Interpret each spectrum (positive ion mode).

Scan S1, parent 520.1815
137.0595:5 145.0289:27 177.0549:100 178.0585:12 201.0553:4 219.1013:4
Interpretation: Ion formula C25H30NO11+; adduct and structure open. RT 215 s.
Peak formulas, by exact mass: 137.0595 C8H9O2+; 145.0289 C9H5O2+; 177.0549 C10H9O3+; 201.0553 C12H9O3+; 219.1013 C13H15O3+

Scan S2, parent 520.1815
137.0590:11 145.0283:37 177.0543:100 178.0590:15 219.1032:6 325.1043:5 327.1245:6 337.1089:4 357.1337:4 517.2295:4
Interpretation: Ion formula C25H30NO11+; adduct and structure open. RT 216 s.
Peak formulas, by exact mass: 145.0283 C9H5O2+; 177.0543 C10H9O3+; 327.1245 C19H19O5+ loss of C6H11NO6; 337.1089 C20H17O5+ loss of C5H13NO6; 357.1337 C20H21O6+ loss of C5H9NO5

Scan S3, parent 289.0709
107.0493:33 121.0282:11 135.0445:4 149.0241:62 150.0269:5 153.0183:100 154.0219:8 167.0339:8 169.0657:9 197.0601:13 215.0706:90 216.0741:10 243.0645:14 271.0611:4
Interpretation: Dihydrokaempferol, C15H12O6, [M+H]+, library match (level 2). SMILES O=C1c2c(O)cc(O)cc2OC(c2ccc(O)cc2)C1O. Compound class: Flavonoids. RT 217 s.
Peak formulas, by exact mass: 107.0493 C7H7O+ loss of C8H6O5; 121.0282 C7H5O2+ loss of C8H8O4; 135.0445 C8H7O2+ loss of C7H6O4; 149.0241 C8H5O3+ loss of C7H8O3; 153.0183 C7H5O4+ loss of C8H8O2; 167.0339 C8H7O4+ loss of C7H6O2; 169.0657 C12H9O+ loss of C3H4O5; 197.0601 C13H9O2+ loss of C2H4O4; 215.0706 C13H11O3+ loss of C2H2O3; 271.0611 C15H11O5+ loss of H2O

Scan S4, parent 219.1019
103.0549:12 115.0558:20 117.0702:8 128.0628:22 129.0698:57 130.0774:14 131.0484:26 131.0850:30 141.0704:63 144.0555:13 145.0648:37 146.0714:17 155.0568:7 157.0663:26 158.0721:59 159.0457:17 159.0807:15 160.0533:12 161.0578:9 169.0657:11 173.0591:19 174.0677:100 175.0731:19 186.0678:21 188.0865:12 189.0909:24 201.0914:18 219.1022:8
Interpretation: Ion formula C13H15O3+; adduct and structure open. RT 219 s.
Peak formulas, by exact mass: 103.0549 C8H7+ loss of C5H8O3; 117.0702 C9H9+ loss of C4H6O3; 128.0628 C10H8+•; 129.0698 C10H9+ loss of C3H6O3; 130.0774 C10H10+•; 131.0850 C10H11+ loss of C3H4O3; 141.0704 C11H9+ loss of C2H6O3; 145.0648 C10H9O+ loss of C3H6O2; 158.0721 C11H10O+•; 159.0807 C11H11O+ loss of C2H4O2; 169.0657 C12H9O+ loss of CH6O2; 173.0591 C11H9O2+ loss of C2H6O; 174.0677 C11H10O2+•; 186.0678 C12H10O2+•; 189.0909 C12H13O2+ loss of CH2O; 201.0914 C13H13O2+ loss of H2O; 219.1022 C13H15O3+ (precursor)

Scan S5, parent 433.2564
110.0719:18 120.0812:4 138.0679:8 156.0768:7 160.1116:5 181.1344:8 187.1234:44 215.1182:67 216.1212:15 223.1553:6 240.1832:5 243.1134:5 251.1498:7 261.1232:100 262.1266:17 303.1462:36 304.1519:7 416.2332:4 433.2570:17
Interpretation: Ion C21H33N6O4+, likely [M+H]+ of C21H32N6O4; structure open. RT 251 s.
Peak formulas, by exact mass: 110.0719 C5H8N3+; 120.0812 C8H10N+; 156.0768 C6H10N3O2+; 160.1116 C11H14N+; 181.1344 C10H17N2O+; 187.1234 C12H15N2+; 215.1182 C13H15N2O+; 223.1553 C11H19N4O+; 240.1832 C11H22N5O+ loss of C10H11NO3; 243.1134 C14H15N2O2+ loss of C7H18N4O2; 261.1232 C14H17N2O3+ loss of C7H16N4O; 303.1462 C15H19N4O3+ loss of C6H14N2O; 433.2570 C21H33N6O4+ (precursor)

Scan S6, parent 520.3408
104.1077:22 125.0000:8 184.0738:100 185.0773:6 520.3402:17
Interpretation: lysophosphatidylcholine; LPC 18:2; C26H50NO7P; [M+H]+. RT 410 s.
Peak formulas, by exact mass: 104.1077 C5H14NO+; 125.0000 C2H6O4P+; 184.0738 C5H15NO4P+; 520.3402 C26H51NO7P+ (precursor)

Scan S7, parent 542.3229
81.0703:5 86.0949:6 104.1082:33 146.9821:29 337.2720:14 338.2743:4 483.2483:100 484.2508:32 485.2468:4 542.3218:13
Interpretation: Ion C26H50NNaO7P+, likely [M+Na]+ of C26H50NO7P; structure open. Likely class: Glycerophospholipids. RT 410 s.
Peak formulas, by exact mass: 81.0703 C6H9+; 104.1082 C5H14NO+; 146.9821 C2H5NaO4P+; 337.2720 C19H38NaO3+; 483.2483 C23H41NaO7P+ loss of C3H9N; 542.3218 C26H50NNaO7P+ (precursor)

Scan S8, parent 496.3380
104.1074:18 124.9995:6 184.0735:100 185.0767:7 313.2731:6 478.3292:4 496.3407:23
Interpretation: lysophosphatidylcholine; LPC 16:0; C24H50NO7P; [M+H]+. RT 420 s.
Peak formulas, by exact mass: 104.1074 C5H14NO+; 124.9995 C2H6O4P+; 184.0735 C5H15NO4P+; 478.3292 C24H49NO6P+ loss of H2O; 496.3407 C24H51NO7P+ (precursor)

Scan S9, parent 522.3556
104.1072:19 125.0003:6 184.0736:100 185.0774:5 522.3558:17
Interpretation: lysophosphatidylcholine; LPC 18:1; C26H52NO7P; [M+H]+. Double-bond position and branching are not determined. RT 433 s.
Peak formulas, by exact mass: 104.1072 C5H14NO+; 125.0003 C2H6O4P+; 184.0736 C5H15NO4P+; 522.3558 C26H53NO7P+ (precursor)

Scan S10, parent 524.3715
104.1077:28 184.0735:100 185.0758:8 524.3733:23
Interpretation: LPC 18:0, C26H54NO7P, [M+H]+; lysophosphatidylcholine by its class-specific fragments. RT 460 s.
Peak formulas, by exact mass: 104.1077 C5H14NO+; 184.0735 C5H15NO4P+; 524.3733 C26H55NO7P+ (precursor)

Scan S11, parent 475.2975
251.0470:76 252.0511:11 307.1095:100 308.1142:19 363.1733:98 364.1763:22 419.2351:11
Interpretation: Ion C28H44O4P+, likely [M+H]+ of C28H43O4P; structure open. Likely class: Organic phosphoric acids and derivatives. RT 492 s.
Peak formulas, by exact mass: 251.0470 C12H12O4P+; 307.1095 C16H20O4P+ loss of C12H24; 363.1733 C20H28O4P+ loss of C8H16; 419.2351 C24H36O4P+ loss of C4H8
Ranked candidates for C28H43O4P [M+H]+: bis(2,4-ditert-butylphenyl) hydrogen phosphate, CC(C)(C)c1ccc(OP(=O)(O)Oc2ccc(C(C)(C)C)cc2C(C)(C)C)c(C(C)(C)C)c1 30%; bis(2,6-ditert-butylphenyl) hydrogen phosphate, CC(C)(C)c1cccc(C(C)(C)C)c1OP(=O)(O)Oc1c(C(C)(C)C)cccc1C(C)(C)C 7%; CC(C)(C)CC(C)(C)c1ccc(OP(=O)(O)Oc2ccc(C(C)(C)CC(C)(C)C)cc2)cc1 4%; bis(3,5-ditert-butylphenyl) hydrogen phosphate, CC(C)(C)c1cc(OP(=O)(O)Oc2cc(C(C)(C)C)cc(C(C)(C)C)c2)cc(C(C)(C)C)c1 3%; not listed 56%

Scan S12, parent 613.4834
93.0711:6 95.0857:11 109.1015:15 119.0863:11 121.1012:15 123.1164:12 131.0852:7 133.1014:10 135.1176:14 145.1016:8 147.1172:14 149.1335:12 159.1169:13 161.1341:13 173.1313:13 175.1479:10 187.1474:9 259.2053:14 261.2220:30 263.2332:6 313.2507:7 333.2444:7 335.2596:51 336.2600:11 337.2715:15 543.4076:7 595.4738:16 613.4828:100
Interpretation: Ion C39H65O5+, likely [M+H]+ of C39H64O5; structure open. Likely class: Glycerolipids. RT 575 s.
Peak formulas, by exact mass: 95.0857 C7H11+; 109.1015 C8H13+; 119.0863 C9H11+; 121.1012 C9H13+; 123.1164 C9H15+; 131.0852 C10H11+; 133.1014 C10H13+; 135.1176 C10H15+; 145.1016 C11H13+; 147.1172 C11H15+; 149.1335 C11H17+; 159.1169 C12H15+; 175.1479 C13H19+; 259.2053 C18H27O+; 261.2220 C18H29O+; 333.2444 C21H33O3+; 335.2596 C21H35O3+; 543.4076 C34H55O5+ loss of C5H10; 595.4738 C39H63O4+ loss of H2O; 613.4828 C39H65O5+ (precursor)

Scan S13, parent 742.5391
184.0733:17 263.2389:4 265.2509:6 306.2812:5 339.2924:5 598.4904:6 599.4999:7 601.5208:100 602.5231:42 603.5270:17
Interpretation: Ion formula C41H77NO8P+; adduct and structure open. Likely class: Glycerophospholipids. RT 582 s.
Peak formulas, by exact mass: 184.0733 C5H15NO4P+; 306.2812 C20H36NO+; 601.5208 C39H69O4+ loss of C2H8NO4P

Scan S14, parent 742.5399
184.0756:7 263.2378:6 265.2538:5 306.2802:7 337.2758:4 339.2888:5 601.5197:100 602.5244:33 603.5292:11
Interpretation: Ion formula C41H77NO8P+; adduct and structure open. Likely class: Glycerophospholipids. RT 586 s.
Peak formulas, by exact mass: 184.0756 C12H10NO+; 263.2378 C18H31O+; 265.2538 C18H33O+; 306.2802 C20H36NO+; 337.2758 C21H37O3+; 339.2888 C21H39O3+; 601.5197 C39H69O4+ loss of C2H8NO4P

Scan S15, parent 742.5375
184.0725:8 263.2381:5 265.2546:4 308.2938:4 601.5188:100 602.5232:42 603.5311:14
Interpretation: Ion formula C41H77NO8P+; adduct and structure open. Likely class: Glycerophospholipids. RT 587 s.
Peak formulas, by exact mass: 263.2381 C18H31O+; 601.5188 C39H69O4+ loss of C2H8NO4P

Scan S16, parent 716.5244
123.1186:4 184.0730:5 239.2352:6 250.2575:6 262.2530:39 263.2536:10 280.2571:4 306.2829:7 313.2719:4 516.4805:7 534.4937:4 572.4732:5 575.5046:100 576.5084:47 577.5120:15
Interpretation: phosphatidylethanolamine; PE 34:2; C39H74NO8P; [M+H]+. Only the total of carbons and double bonds is known. RT 600 s.
Peak formulas, by exact mass: 262.2530 C18H32N+; 516.4805 C34H62NO2+; 575.5046 C37H67O4+ loss of C2H8NO4P

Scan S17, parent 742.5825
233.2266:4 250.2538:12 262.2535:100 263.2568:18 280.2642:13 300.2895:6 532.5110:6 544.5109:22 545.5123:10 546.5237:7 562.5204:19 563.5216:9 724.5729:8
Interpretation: Ion C42H80NO9+, likely [M+H]+ of C42H79NO9; structure open. Likely class: Sphingolipids. RT 626 s.
Peak formulas, by exact mass: 233.2266 C17H29+; 250.2538 C17H32N+; 262.2535 C18H32N+; 280.2642 C18H34NO+; 300.2895 C18H38NO2+; 532.5110 C35H66NO2+; 544.5109 C36H66NO2+ loss of C6H14O7; 546.5237 C36H68NO2+ loss of C6H12O7; 562.5204 C36H68NO3+ loss of C6H12O6; 724.5729 C42H78NO8+ loss of H2O

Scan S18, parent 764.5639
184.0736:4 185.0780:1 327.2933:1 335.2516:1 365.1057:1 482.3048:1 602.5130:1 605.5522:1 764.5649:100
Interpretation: Lipid: PC O-36:6 (C44H78NO7P, [M+H]+). RT 628 s.
Peak formulas, by exact mass: 184.0736 C5H15NO4P+; 327.2933 C23H37N+•; 482.3048 C26H45NO5P+; 605.5522 C39H73O4+ loss of C5H6NO3P; 764.5649 C44H79NO7P+ (precursor)

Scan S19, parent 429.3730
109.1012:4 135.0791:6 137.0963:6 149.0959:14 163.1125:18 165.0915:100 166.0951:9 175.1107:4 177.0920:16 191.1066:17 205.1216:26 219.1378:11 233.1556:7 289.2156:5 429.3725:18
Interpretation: Ion formula C29H49O2+; adduct and structure open. Likely class: Prenol lipids. RT 629 s.
Peak formulas, by exact mass: 109.1012 C8H13+; 137.0963 C9H13O+; 149.0959 C10H13O+; 163.1125 C11H15O+; 165.0915 C10H13O2+; 177.0920 C11H13O2+; 191.1066 C12H15O2+; 219.1378 C14H19O2+; 429.3725 C29H49O2+ (precursor)
Ranked candidates for C29H48O2 [M+H]+: Cc1c(C)c2c(c(C)c1O)CCC(C)(C=CCC(C)CCCC(C)CCCC(C)C)O2 26%; not listed 74%

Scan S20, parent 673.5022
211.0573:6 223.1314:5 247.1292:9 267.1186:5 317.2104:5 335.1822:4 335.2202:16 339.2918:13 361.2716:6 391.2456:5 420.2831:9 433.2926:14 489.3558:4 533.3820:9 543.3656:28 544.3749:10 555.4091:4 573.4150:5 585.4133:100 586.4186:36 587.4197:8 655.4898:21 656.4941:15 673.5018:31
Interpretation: No annotation. RT 638 s.

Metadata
Source given for the study: food metagenome
Mass spectrometer: maXis
Extract: ethanol
Material: food and beverage
Method: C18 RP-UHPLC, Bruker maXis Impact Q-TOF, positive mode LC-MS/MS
Data set: Global Foodomics dataset 3500
